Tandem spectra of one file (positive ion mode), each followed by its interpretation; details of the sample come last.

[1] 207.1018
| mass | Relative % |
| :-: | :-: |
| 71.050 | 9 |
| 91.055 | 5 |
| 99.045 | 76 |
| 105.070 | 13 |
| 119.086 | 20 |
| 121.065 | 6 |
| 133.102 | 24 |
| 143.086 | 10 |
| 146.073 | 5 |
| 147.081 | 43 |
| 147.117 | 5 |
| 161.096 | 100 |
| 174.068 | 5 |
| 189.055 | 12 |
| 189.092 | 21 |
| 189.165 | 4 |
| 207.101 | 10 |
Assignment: The ion is C12H15O3+. Elutes at 12.4 min.
Peak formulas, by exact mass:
  71.050 C4H7O+ (C8H8O2 lost)
  91.055 C7H7+ (C5H8O3 lost)
  99.045 C5H7O2+ (C7H8O lost)
  105.070 C8H9+ (C4H6O3 lost)
  119.086 C9H11+ (C3H4O3 lost)
  121.065 C8H9O+ (C4H6O2 lost)
  133.102 C10H13+ (C2H2O3 lost)
  143.086 C11H11+ (CH2O2 + H2O lost)
  147.081 C10H11O+ (C2H4O2 lost)
  161.096 C11H13O+ (CH2O2 lost)
  189.092 C12H13O2+ (H2O lost)
  207.101 precursor

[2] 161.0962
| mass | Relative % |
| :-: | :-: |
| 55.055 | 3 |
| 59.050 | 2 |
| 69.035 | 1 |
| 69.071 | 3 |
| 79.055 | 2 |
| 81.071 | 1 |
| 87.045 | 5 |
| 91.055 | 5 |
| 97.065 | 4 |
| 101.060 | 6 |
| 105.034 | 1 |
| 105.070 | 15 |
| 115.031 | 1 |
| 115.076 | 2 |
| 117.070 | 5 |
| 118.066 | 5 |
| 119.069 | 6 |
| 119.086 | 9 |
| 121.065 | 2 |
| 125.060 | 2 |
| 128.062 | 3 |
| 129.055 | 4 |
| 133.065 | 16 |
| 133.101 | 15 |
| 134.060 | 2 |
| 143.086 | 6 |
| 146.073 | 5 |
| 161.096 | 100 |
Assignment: The ion is C11H13O+. Elutes at 12.4 min.
Peak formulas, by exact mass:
  55.055 C4H7+ (C7H6O lost)
  59.050 C3H7O+ (C8H6 lost)
  69.035 C4H5O+ (C7H8 lost)
  69.071 C5H9+ (C6H4O lost)
  79.055 C6H7+ (C5H6O lost)
  81.071 C6H9+ (C5H4O lost)
  91.055 C7H7+ (C4H6O lost)
  97.065 C6H9O+ (C5H4 lost)
  105.034 C7H5O+ (C4H8 lost)
  105.070 C8H9+ (C3H4O lost)
  117.070 C9H9+ (C2H4O lost)
  119.086 C9H11+ (C2H2O lost)
  121.065 C8H9O+ (C3H4 lost)
  128.062 C10H8+•
  133.065 C9H9O+ (C2H4 lost)
  133.101 C10H13+ (CO lost)
  143.086 C11H11+ (H2O lost)
  146.073 C10H10O+•
  161.096 precursor

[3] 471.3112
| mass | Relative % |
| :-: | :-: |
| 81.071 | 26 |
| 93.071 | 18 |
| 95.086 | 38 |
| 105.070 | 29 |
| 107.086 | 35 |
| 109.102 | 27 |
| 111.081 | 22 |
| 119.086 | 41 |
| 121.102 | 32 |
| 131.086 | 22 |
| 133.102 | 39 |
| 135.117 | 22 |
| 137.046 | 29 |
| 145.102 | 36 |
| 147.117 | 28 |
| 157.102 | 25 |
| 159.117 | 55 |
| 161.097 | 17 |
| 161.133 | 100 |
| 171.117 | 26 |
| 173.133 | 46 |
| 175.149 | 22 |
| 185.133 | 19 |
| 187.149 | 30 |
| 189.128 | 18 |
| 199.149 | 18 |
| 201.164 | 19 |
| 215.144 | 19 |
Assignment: The ion is C29H43O5+. Elutes at 12.4 min.
Peak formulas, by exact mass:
  81.071 C6H9+
  93.071 C7H9+
  95.086 C7H11+
  105.070 C8H9+
  107.086 C8H11+
  109.102 C8H13+
  111.081 C7H11O+
  119.086 C9H11+
  121.102 C9H13+
  131.086 C10H11+
  133.102 C10H13+
  135.117 C10H15+
  145.102 C11H13+
  147.117 C11H15+
  157.102 C12H13+
  159.117 C12H15+
  161.097 C11H13O+
  161.133 C12H17+
  171.117 C13H15+
  173.133 C13H17+
  175.149 C13H19+
  185.133 C14H17+
  187.149 C14H19+
  189.128 C13H17O+
  199.149 C15H19+
  201.164 C15H21+
  215.144 C15H19O+

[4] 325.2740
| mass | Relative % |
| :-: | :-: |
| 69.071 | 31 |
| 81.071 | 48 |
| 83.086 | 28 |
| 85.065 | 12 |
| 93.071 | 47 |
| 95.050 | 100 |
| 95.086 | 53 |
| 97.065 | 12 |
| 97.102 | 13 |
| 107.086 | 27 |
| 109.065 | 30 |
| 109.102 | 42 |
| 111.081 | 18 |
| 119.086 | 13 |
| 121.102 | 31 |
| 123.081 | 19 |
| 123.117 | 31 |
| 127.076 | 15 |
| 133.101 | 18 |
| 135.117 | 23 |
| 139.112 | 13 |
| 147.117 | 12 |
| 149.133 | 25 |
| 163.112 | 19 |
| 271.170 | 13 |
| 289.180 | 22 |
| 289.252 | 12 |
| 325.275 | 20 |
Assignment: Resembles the [M+H]+ spectrum of Chaulmoogric Acid (O=C(O)CCCCCCCCCCCCC1C=CCC1, m/z 281.2475); the precursor differs by +C2H4O. 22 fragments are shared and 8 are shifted. Likely C20H36O3, observed as [M+H]+. The link is tentative. Elutes at 12.4 min.
Peak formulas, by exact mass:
  69.071 C5H9+
  81.071 C6H9+
  83.086 C6H11+
  93.071 C7H9+
  95.050 C6H7O+
  95.086 C7H11+
  97.065 C6H9O+
  97.102 C7H13+
  107.086 C8H11+
  109.065 C7H9O+
  109.102 C8H13+
  111.081 C7H11O+
  119.086 C9H11+
  121.102 C9H13+
  123.081 C8H11O+
  123.117 C9H15+
  127.076 C7H11O2+ (C13H26O lost)
  133.101 C10H13+ (C10H24O3 lost)
  135.117 C10H15+ (C10H22O3 lost)
  139.112 C9H15O+ (C11H22O2 lost)
  147.117 C11H15+ (C9H22O3 lost)
  149.133 C11H17+ (C9H20O3 lost)
  163.112 C11H15O+ (C9H22O2 lost)
  325.275 precursor

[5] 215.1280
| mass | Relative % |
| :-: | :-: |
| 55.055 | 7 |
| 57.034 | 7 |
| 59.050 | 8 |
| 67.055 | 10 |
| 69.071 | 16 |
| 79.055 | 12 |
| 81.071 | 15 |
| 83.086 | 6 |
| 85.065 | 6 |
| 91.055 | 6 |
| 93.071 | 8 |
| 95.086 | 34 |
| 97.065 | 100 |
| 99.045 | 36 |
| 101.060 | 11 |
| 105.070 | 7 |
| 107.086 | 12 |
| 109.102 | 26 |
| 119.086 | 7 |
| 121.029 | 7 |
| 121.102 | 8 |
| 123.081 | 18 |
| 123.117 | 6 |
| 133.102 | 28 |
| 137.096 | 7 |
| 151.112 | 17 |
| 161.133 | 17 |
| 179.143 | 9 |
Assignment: The ion is C11H19O4+. Elutes at 12.5 min.
Peak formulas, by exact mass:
  55.055 C4H7+ (C7H12O4 lost)
  57.034 C3H5O+ (C8H14O3 lost)
  59.050 C3H7O+ (C8H12O3 lost)
  67.055 C5H7+ (C6H12O4 lost)
  69.071 C5H9+ (C6H10O4 lost)
  79.055 C6H7+ (C5H12O4 lost)
  81.071 C6H9+ (C5H10O4 lost)
  83.086 C6H11+ (C5H8O4 lost)
  85.065 C5H9O+ (C6H10O3 lost)
  91.055 C7H7+ (C4H12O4 lost)
  93.071 C7H9+ (C4H10O4 lost)
  95.086 C7H11+ (C4H8O4 lost)
  97.065 C6H9O+ (C5H10O3 lost)
  99.045 C5H7O2+ (C6H12O2 lost)
  101.060 C5H9O2+ (C6H10O2 lost)
  105.070 C8H9+ (C3H10O4 lost)
  107.086 C8H11+ (C3H8O4 lost)
  109.102 C8H13+ (C3H6O4 lost)
  119.086 C9H11+ (C2H8O4 lost)
  121.102 C9H13+ (C2H6O4 lost)
  123.081 C8H11O+ (C3H8O3 lost)
  123.117 C9H15+ (C2H4O4 lost)
  133.102 C10H13+ (CH6O4 lost)
  137.096 C9H13O+ (C2H6O3 lost)
  151.112 C10H15O+ (CH2O2 + H2O lost)

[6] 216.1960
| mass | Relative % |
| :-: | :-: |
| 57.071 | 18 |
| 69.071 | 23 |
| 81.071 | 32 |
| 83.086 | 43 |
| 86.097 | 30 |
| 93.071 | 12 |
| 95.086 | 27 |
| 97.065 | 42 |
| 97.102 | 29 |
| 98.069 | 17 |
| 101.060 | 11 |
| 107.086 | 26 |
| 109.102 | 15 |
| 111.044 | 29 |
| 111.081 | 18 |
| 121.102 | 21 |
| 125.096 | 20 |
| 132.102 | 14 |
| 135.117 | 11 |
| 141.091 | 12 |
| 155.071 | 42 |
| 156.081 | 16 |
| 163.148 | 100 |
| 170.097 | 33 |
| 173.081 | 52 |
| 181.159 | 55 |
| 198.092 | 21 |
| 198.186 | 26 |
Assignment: The ion is C12H26NO2+. Elutes at 12.5 min.
Peak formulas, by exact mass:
  57.071 C4H9+ (C8H17NO2 lost)
  69.071 C5H9+ (C7H17NO2 lost)
  81.071 C6H9+ (C6H17NO2 lost)
  83.086 C6H11+ (C6H15NO2 lost)
  93.071 C7H9+ (C5H17NO2 lost)
  95.086 C7H11+ (C5H15NO2 lost)
  97.065 C6H9O+ (C6H17NO lost)
  97.102 C7H13+ (C5H13NO2 lost)
  101.060 C5H9O2+ (C7H17N lost)
  107.086 C8H11+ (C4H15NO2 lost)
  109.102 C8H13+ (C4H13NO2 lost)
  111.081 C7H11O+ (C5H15NO lost)
  121.102 C9H13+ (C3H13NO2 lost)
  135.117 C10H15+ (C2H11NO2 lost)
  163.148 C12H19+ (2 H2O + NH3 lost)
  181.159 C12H21O+ (H2O + NH3 lost)
  198.186 C12H24NO+ (H2O lost)

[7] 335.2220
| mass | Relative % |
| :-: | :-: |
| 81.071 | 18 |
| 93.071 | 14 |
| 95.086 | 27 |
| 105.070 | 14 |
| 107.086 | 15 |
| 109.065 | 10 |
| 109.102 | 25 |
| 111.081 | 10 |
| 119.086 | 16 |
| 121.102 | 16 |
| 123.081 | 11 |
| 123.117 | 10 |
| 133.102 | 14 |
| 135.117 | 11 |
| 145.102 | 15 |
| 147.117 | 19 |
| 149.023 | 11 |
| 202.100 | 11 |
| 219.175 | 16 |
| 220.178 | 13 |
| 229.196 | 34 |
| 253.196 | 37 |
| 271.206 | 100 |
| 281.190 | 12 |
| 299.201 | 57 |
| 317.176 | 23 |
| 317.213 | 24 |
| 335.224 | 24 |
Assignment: C20H31O4+; most likely C20H30O4 as [M+H]+. No structure assigned. Elutes at 12.5 min.
Peak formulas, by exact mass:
  81.071 C6H9+
  93.071 C7H9+
  95.086 C7H11+
  105.070 C8H9+
  107.086 C8H11+
  109.065 C7H9O+
  109.102 C8H13+
  111.081 C7H11O+
  119.086 C9H11+
  121.102 C9H13+
  123.081 C8H11O+
  123.117 C9H15+
  133.102 C10H13+
  135.117 C10H15+
  145.102 C11H13+ (C9H18O4 lost)
  147.117 C11H15+ (C9H16O4 lost)
  149.023 C8H5O3+ (C12H26O lost)
  202.100 C13H14O2+•
  219.175 C15H23O+ (C5H8O3 lost)
  229.196 C17H25+ (C3H6O4 lost)
  253.196 C19H25+ (CH6O4 lost)
  271.206 C19H27O+ (CH2O2 + H2O lost)
  281.190 C20H25O+ (3 H2O lost)
  299.201 C20H27O2+ (2 H2O lost)
  317.213 C20H29O3+ (H2O lost)
  335.224 precursor
Ranked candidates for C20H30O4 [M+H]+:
  C=CC1(C)CC(O)C2(CCC3C(C)(C(=O)O)CCCC3(C)C2=O)C1 (0.17)
  something else (0.83)

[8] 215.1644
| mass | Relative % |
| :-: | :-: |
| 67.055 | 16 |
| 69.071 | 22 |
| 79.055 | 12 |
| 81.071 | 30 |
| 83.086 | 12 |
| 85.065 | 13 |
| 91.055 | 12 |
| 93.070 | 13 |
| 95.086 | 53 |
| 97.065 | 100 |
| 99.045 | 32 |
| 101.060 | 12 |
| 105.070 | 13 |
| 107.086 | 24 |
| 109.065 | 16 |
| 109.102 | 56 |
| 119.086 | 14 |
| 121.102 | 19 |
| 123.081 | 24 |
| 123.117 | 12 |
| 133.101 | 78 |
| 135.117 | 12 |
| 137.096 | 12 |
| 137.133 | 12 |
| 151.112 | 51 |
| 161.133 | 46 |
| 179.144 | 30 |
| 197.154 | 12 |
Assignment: C12H23O3+; most likely C12H22O3 as [M+H]+. No structure assigned. Elutes at 12.5 min.
Peak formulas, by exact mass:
  67.055 C5H7+ (C7H16O3 lost)
  69.071 C5H9+ (C7H14O3 lost)
  79.055 C6H7+ (C6H16O3 lost)
  81.071 C6H9+ (C6H14O3 lost)
  83.086 C6H11+ (C6H12O3 lost)
  85.065 C5H9O+ (C7H14O2 lost)
  91.055 C7H7+ (C5H16O3 lost)
  93.070 C7H9+ (C5H14O3 lost)
  95.086 C7H11+ (C5H12O3 lost)
  97.065 C6H9O+ (C6H14O2 lost)
  99.045 C5H7O2+ (C7H16O lost)
  101.060 C5H9O2+ (C7H14O lost)
  105.070 C8H9+ (C4H14O3 lost)
  107.086 C8H11+ (C4H12O3 lost)
  109.065 C7H9O+ (C5H14O2 lost)
  109.102 C8H13+ (C4H10O3 lost)
  119.086 C9H11+ (C3H12O3 lost)
  121.102 C9H13+ (C3H10O3 lost)
  123.117 C9H15+ (C3H8O3 lost)
  133.101 C10H13+ (C2H10O3 lost)
  135.117 C10H15+ (C2H8O3 lost)
  137.096 C9H13O+ (C3H10O2 lost)
  137.133 C10H17+ (C2H6O3 lost)
  151.112 C10H15O+ (C2H8O2 lost)
  161.133 C12H17+ (3 H2O lost)
  179.144 C12H19O+ (2 H2O lost)
  197.154 C12H21O2+ (H2O lost)

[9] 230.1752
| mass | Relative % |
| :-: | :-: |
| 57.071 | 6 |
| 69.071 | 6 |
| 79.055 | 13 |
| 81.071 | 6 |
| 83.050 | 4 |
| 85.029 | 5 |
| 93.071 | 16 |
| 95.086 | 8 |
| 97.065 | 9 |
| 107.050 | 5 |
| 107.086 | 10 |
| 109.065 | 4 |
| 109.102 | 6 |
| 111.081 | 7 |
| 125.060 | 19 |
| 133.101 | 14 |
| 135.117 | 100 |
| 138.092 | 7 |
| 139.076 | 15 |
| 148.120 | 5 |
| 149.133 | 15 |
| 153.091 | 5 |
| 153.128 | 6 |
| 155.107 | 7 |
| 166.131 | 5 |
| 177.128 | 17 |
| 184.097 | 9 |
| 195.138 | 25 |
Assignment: C12H24NO3+; most likely C12H20O3 as [M+NH4]+. No structure assigned. Elutes at 12.5 min.
Peak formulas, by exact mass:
  57.071 C4H9+ (C8H15NO3 lost)
  69.071 C5H9+ (C7H15NO3 lost)
  79.055 C6H7+ (C6H17NO3 lost)
  81.071 C6H9+ (C6H15NO3 lost)
  83.050 C5H7O+ (C7H17NO2 lost)
  85.029 C4H5O2+ (C8H19NO lost)
  93.071 C7H9+ (C5H15NO3 lost)
  95.086 C7H11+ (C5H13NO3 lost)
  97.065 C6H9O+ (C6H15NO2 lost)
  107.050 C7H7O+ (C5H17NO2 lost)
  107.086 C8H11+ (C4H13NO3 lost)
  109.065 C7H9O+ (C5H15NO2 lost)
  109.102 C8H13+ (C4H11NO3 lost)
  111.081 C7H11O+ (C5H13NO2 lost)
  125.060 C7H9O2+ (C5H15NO lost)
  133.101 C10H13+ (C2H11NO3 lost)
  135.117 C10H15+ (C2H9NO3 lost)
  149.133 C11H17+ (CH7NO3 lost)
  153.091 C9H13O2+ (C3H11NO lost)
  153.128 C10H17O+ (C2H7NO2 lost)
  155.107 C9H15O2+ (C3H9NO lost)
  177.128 C12H17O+ (2 H2O + NH3 lost)
  195.138 C12H19O2+ (H2O + NH3 lost)
Ranked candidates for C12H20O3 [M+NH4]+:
  Dihydrojasmonic Acid, CCCCCC1C(=O)CCC1CC(=O)O (0.33)
  something else (0.67)

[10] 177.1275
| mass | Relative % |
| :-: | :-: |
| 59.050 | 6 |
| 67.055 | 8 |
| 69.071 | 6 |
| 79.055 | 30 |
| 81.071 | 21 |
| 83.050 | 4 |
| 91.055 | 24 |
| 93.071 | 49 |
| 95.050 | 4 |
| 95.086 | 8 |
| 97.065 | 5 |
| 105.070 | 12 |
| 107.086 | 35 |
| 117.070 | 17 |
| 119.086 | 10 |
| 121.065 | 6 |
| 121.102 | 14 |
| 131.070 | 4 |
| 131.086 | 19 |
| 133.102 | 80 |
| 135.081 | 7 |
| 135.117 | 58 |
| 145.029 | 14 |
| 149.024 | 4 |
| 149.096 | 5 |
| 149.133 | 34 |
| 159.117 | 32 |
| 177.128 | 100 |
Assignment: The ion is C12H17O+. Elutes at 12.5 min.
Peak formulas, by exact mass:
  59.050 C3H7O+ (C9H10 lost)
  67.055 C5H7+ (C7H10O lost)
  69.071 C5H9+ (C7H8O lost)
  79.055 C6H7+ (C6H10O lost)
  81.071 C6H9+ (C6H8O lost)
  83.050 C5H7O+ (C7H10 lost)
  91.055 C7H7+ (C5H10O lost)
  93.071 C7H9+ (C5H8O lost)
  95.050 C6H7O+ (C6H10 lost)
  95.086 C7H11+ (C5H6O lost)
  97.065 C6H9O+ (C6H8 lost)
  105.070 C8H9+ (C4H8O lost)
  107.086 C8H11+ (C4H6O lost)
  117.070 C9H9+ (C3H8O lost)
  119.086 C9H11+ (C3H6O lost)
  121.065 C8H9O+ (C4H8 lost)
  121.102 C9H13+ (C3H4O lost)
  131.086 C10H11+ (C2H6O lost)
  133.102 C10H13+ (C2H4O lost)
  135.081 C9H11O+ (C3H6 lost)
  135.117 C10H15+ (C2H2O lost)
  149.096 C10H13O+ (C2H4 lost)
  149.133 C11H17+ (CO lost)
  159.117 C12H15+ (H2O lost)
  177.128 precursor

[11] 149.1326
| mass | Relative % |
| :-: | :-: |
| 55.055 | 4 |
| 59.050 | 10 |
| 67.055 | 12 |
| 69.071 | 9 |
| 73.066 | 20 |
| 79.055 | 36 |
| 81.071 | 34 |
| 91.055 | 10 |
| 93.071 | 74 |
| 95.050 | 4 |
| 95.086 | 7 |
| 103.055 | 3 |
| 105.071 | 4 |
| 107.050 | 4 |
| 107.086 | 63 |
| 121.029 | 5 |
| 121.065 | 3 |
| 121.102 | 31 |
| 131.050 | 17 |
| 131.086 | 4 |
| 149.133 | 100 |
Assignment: The ion is C11H17+. Elutes at 12.5 min.
Peak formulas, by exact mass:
  55.055 C4H7+ (C7H10 lost)
  67.055 C5H7+ (C6H10 lost)
  69.071 C5H9+ (C6H8 lost)
  79.055 C6H7+ (C5H10 lost)
  81.071 C6H9+ (C5H8 lost)
  91.055 C7H7+ (C4H10 lost)
  93.071 C7H9+ (C4H8 lost)
  95.086 C7H11+ (C4H6 lost)
  105.071 C8H9+ (C3H8 lost)
  107.086 C8H11+ (C3H6 lost)
  121.102 C9H13+ (C2H4 lost)
  149.133 precursor

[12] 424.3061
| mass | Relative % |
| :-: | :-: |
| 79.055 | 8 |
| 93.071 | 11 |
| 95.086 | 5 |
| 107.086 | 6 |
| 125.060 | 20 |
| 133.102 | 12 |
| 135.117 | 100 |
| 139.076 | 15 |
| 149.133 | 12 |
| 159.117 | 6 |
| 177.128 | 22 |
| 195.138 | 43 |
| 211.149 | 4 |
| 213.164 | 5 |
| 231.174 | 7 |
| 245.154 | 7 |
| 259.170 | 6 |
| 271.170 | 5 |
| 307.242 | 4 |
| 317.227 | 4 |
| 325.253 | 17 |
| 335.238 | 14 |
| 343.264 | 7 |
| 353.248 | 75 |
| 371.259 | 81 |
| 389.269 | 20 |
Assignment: The ion is C24H42NO5+. Elutes at 12.5 min.
Peak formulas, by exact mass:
  79.055 C6H7+
  93.071 C7H9+
  95.086 C7H11+
  107.086 C8H11+
  125.060 C7H9O2+
  133.102 C10H13+
  135.117 C10H15+
  139.076 C8H11O2+
  149.133 C11H17+
  159.117 C12H15+
  177.128 C12H17O+
  195.138 C12H19O2+
  211.149 C16H19+
  213.164 C16H21+
  231.174 C16H23O+ (C8H19NO4 lost)
  307.242 C23H31+ (CH11NO5 lost)
  325.253 C23H33O+ (CH9NO4 lost)
  335.238 C24H31O+ (H11NO4 lost)
  343.264 C23H35O2+ (CH7NO3 lost)
  353.248 C24H33O2+ (H9NO3 lost)
  371.259 C24H35O3+ (2 H2O + NH3 lost)
  389.269 C24H37O4+ (H2O + NH3 lost)

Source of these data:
Species: Mus musculus
MS platform: Q-Exactive
Study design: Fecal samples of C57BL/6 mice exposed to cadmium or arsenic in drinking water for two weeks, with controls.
Medium: drinking water
Material: feces
Method: nanoLC Q-Exactive positive DDA
Strain: C57BL/6
Time: 2 weeks exposure
Data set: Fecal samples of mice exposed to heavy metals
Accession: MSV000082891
